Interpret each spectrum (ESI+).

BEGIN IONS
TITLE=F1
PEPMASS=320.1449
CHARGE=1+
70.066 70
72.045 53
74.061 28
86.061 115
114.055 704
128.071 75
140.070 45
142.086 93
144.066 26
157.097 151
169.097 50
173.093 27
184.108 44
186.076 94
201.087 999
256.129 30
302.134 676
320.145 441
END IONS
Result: Likely formula C12H21N3O7 ([M+H]+, ion C12H22N3O7+). Likely class: Carboxylic acids and derivatives. Collision energy 27.5.
Ranked candidates for C12H21N3O7 [M+H]+: NC(C(=O)O)C(O)CNC(CCN1CCC1C(=O)O)C(=O)O (0.18); other (0.82)
Peaks: 70.066: C4H8N+; 72.045: C3H6NO+; 86.061: C4H8NO+; 114.055: C5H8NO2+; 128.071: C6H10NO2+ (loss of C6H12N2O5); 140.070: C7H10NO2+ (loss of C5H12N2O5); 142.086: C7H12NO2+ (loss of C5H10N2O5); 157.097: C7H13N2O2+ (loss of C5H9NO5); 169.097: C8H13N2O2+ (loss of C4H9NO5); 184.108: C8H14N3O2+ (loss of C4H8O5); 186.076: C8H12NO4+ (loss of C4H10N2O3); 201.087: C8H13N2O4+ (loss of C4H9NO3); 302.134: C12H20N3O6+ (loss of H2O); 320.145: C12H22N3O7+ (precursor)

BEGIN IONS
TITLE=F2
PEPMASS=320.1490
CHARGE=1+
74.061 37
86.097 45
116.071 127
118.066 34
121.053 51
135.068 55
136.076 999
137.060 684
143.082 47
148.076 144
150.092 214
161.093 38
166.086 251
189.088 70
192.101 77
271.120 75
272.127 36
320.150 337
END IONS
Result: Likely formula C17H21NO5 ([M+H]+, ion C17H22NO5+). Collision energy 27.5.
Peaks: 86.097: C5H12N+; 116.071: C5H10NO2+; 136.076: C8H10NO+ (loss of C9H12O4); 137.060: C8H9O2+ (loss of C9H13NO3); 148.076: C9H10NO+ (loss of C8H12O4); 150.092: C9H12NO+ (loss of C8H10O4); 166.086: C9H12NO2+ (loss of C8H10O3); 192.101: C11H14NO2+ (loss of C6H8O3); 320.150: C17H22NO5+ (precursor)

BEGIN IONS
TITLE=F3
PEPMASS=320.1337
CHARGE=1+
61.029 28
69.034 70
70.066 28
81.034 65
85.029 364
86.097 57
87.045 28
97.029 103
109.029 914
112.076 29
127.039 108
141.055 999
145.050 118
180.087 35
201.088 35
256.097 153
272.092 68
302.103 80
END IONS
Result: Likely formula C13H18O8 ([M+NH4]+, ion C13H22NO8+). Likely class: Organooxygen compounds. Collision energy 27.5.
Ranked candidates for C13H18O8 [M+NH4]+: Methoxybenzenediol + O-Hex, COc1cc(O)ccc1OC1OC(CO)C(O)C(O)C1O (0.26); COc1cc(O)cc(OC2OC(CO)C(O)C(O)C2O)c1 (0.13); Tachioside, COc1cc(OC2OC(CO)C(O)C(O)C2O)ccc1O (0.12); COc1ccc(O)c(OC2OC(CO)C(O)C(O)C2O)c1 (0.07); COc1c(O)cccc1OC1OC(CO)C(O)C(O)C1O (0.06); other (0.36)
Peaks: 69.034: C4H5O+; 81.034: C5H5O+; 85.029: C4H5O2+; 97.029: C5H5O2+; 109.029: C6H5O2+; 127.039: C6H7O3+ (loss of C7H15NO5); 141.055: C7H9O3+ (loss of C6H13NO5); 145.050: C6H9O4+ (loss of C7H13NO4)

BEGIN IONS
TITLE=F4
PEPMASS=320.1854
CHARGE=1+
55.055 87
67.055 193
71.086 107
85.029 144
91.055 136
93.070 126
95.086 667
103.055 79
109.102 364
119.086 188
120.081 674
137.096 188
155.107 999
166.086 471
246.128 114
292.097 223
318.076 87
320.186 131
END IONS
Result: Composition C18H26NO4+; not identified further. Likely class: Carboxylic acids and derivatives. Collision energy 27.5.
Peaks: 55.055: C4H7+; 67.055: C5H7+; 71.086: C5H11+; 85.029: C4H5O2+; 91.055: C7H7+; 93.070: C7H9+; 95.086: C7H11+; 103.055: C8H7+; 109.102: C8H13+; 119.086: C9H11+; 120.081: C8H10N+; 137.096: C9H13O+ (loss of C9H13NO3); 155.107: C9H15O2+ (loss of C9H11NO2); 166.086: C9H12NO2+ (loss of C9H14O2); 320.186: C18H26NO4+ (precursor)

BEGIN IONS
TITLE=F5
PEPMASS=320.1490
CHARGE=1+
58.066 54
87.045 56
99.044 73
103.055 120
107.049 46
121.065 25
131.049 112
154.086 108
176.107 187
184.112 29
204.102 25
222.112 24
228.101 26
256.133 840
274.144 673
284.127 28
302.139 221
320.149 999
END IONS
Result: Likely formula C17H21NO5 ([M+H]+, ion C17H22NO5+). Likely class: Carboxylic acids and derivatives. Collision energy 27.5.
Peaks: 58.066: C3H8N+; 87.045: C4H7O2+; 99.044: C5H7O2+; 103.055: C8H7+; 107.049: C7H7O+; 131.049: C9H7O+ (loss of C8H15NO4); 154.086: C8H12NO2+ (loss of C9H10O3); 176.107: C11H14NO+ (loss of C6H8O4); 256.133: C16H18NO2+ (loss of CH2O2 + H2O); 274.144: C16H20NO3+ (loss of CH2O2); 302.139: C17H20NO4+ (loss of H2O); 320.149: C17H22NO5+ (precursor)

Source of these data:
Species named by the depositors: Coptis chinensis
Instrument: Q Exactive
Project: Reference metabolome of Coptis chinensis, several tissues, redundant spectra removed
